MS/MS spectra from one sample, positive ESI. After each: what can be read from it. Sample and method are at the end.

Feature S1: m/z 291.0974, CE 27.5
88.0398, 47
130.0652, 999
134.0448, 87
C14H14N2O5, seen as [M+H]+. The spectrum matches Indole-3-acetyl-L-aspartic acid, C(=O)(O)C(CC(=O)O)NC(=O)Cc1c[nH]c2ccccc12 (MSI level 2). (Carboxylic acids and derivatives).
Peaks: 88.0398 C3H6NO2+ | 130.0652 C9H8N+ indolylmethyl (quinolinium) | 134.0448 C4H8NO4+ from *NC(CC(=O)O)C(=O)O

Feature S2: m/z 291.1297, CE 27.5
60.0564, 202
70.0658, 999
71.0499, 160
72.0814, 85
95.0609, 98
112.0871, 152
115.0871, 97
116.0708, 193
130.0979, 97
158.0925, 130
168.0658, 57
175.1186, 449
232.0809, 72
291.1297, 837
Likely formula C10H18N4O6 ([M+H]+, ion C10H19N4O6+). Likely class: Carboxylic acids and derivatives.
Structure candidates for C10H18N4O6 [M+H]+, most likely first: N=C(N)NCCCC(NC(=O)CC(O)C(=O)O)C(=O)O 12% | Argininosuccinic acid, N=C(NCCCC(N)C(=O)O)NC(CC(=O)O)C(=O)O 6% | not listed 82%
Peaks: 70.0658 C4H8N+ | 71.0499 C4H7O+ | 72.0814 C4H10N+ | 95.0609 C5H7N2+ | 112.0871 C5H10N3+ | 115.0871 C5H11N2O+ | 116.0708 C5H10NO2+ | 130.0979 C5H12N3O+ | 158.0925 C6H12N3O2+ | 168.0658 C8H10NO3+ | 175.1186 C6H15N4O2+ | 291.1297 C10H19N4O6+ (precursor)

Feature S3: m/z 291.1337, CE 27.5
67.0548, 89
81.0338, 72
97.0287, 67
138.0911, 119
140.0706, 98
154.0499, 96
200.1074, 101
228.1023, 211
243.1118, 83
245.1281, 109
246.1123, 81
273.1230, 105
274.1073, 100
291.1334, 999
Composition C15H19N2O4+; not identified further.
Peaks: 67.0548 C5H7+ | 81.0338 C5H5O+ | 97.0287 C5H5O2+ | 138.0911 C8H12NO+ | 140.0706 C7H10NO2+ | 154.0499 C7H8NO3+ | 200.1074 C13H14NO+ (C2H5NO3 lost) | 228.1023 C14H14NO2+ (CH5NO2 lost) | 245.1281 C14H17N2O2+ (CH2O2 lost) | 246.1123 C14H16NO3+ (CH3NO lost) | 273.1230 C15H17N2O3+ (H2O lost) | 274.1073 C15H16NO4+ (NH3 lost) | 291.1334 C15H19N2O4+ (precursor)

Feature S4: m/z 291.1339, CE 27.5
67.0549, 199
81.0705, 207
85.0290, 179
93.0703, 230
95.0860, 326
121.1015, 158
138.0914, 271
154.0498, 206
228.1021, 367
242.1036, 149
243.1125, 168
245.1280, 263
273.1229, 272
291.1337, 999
Composition C15H19N2O4+; not identified further.
Peaks: 67.0549 C5H7+ | 81.0705 C6H9+ | 85.0290 C4H5O2+ | 93.0703 C7H9+ | 95.0860 C7H11+ | 121.1015 C9H13+ | 138.0914 C8H12NO+ | 154.0498 C7H8NO3+ | 228.1021 C14H14NO2+ (CH5NO2 lost) | 243.1125 C14H15N2O2+ (CH4O2 lost) | 245.1280 C14H17N2O2+ (CH2O2 lost) | 273.1229 C15H17N2O3+ (H2O lost) | 291.1337 C15H19N2O4+ (precursor)

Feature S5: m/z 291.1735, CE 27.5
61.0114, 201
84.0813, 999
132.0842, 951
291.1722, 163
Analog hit: Met-Leu | CSCCC(N)C(=O)NC(CC(C)C)C(=O)O | [M+H]+ | delta +28.0313 | +C2H4. That gives C13H26N2O3S ([M+H]+). The scaffold is a hypothesis.
Peaks: 61.0114 C2H5S+ | 84.0813 C5H10N+ | 132.0842 C6H14NS+ | 291.1722 C13H27N2O3S+ (precursor)

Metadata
Source given for the study: Ginkgo biloba
MS platform: Q Exactive
Project: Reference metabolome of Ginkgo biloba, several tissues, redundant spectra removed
